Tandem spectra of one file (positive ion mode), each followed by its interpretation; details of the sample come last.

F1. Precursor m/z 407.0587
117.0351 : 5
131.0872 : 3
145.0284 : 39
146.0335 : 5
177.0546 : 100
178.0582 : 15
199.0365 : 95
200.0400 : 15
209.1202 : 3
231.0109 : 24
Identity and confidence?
Ion C16H16NaO11+, likely [M+Na]+ of C16H16O11; structure open. Retention 130 s.
Candidates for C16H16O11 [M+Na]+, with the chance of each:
2-Feruloylhydroxycitric acid, COc1cc(C=CC(=O)OC(C(=O)O)C(O)(CC(=O)O)C(=O)O)ccc1O, p=45%
other, p=55%
Peak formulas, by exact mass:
231.0109: C6H8NaO8+
199.0365: C10H8NaO3+
177.0546: C10H9O3+
145.0284: C9H5O2+

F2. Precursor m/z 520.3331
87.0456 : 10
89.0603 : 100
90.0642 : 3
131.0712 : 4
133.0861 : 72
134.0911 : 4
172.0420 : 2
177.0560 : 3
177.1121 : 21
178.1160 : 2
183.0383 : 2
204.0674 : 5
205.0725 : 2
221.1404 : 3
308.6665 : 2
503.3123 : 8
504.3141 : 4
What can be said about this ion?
undecaethylene glycol, C22H46O12, [M+NH4]+, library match (level 2). SMILES OCCOCCOCCOCCOCCOCCOCCOCCOCCOCCOCCO Regioisomers cannot be ruled out by MS2. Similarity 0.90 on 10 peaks. Retention 132 s.
Peak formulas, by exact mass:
177.1121: C8H17O4+
133.0861: C6H13O3+
131.0712: C6H11O3+
89.0603: C4H9O2+

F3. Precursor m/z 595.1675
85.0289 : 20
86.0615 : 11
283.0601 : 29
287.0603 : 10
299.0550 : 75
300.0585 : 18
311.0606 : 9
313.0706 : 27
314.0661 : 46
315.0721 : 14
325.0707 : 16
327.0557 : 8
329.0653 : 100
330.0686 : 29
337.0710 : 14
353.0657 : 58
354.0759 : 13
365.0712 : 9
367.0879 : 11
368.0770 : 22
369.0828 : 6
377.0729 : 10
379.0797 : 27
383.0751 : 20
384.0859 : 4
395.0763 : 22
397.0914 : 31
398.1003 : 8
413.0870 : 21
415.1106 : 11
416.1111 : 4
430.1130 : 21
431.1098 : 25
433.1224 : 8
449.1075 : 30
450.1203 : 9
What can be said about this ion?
Composition C27H31O15+; not identified further. Retention 132 s.
Peak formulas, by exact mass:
449.1075: C21H21O11+
430.1130: C18H22O12+•
415.1106: C14H23O14+
413.0870: C21H17O9+
397.0914: C21H17O8+
377.0729: C14H17O12+
367.0879: C13H19O12+
365.0712: C13H17O12+
354.0759: C19H14O7+•
353.0657: C19H13O7+
337.0710: C19H13O6+
329.0653: C17H13O7+
327.0557: C10H15O12+
325.0707: C18H13O6+
313.0706: C17H13O6+
311.0606: C10H15O11+
299.0550: C16H11O6+
287.0603: C8H15O11+
283.0601: C16H11O5+
85.0289: C4H5O2+

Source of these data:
Organism or sample type: Zea mays
Mass spectrometer: Q-Exactive
Sample: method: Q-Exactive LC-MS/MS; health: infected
Project: 3D-Maize I
Tags: Maize, Metabolomics, LC-MS/MS
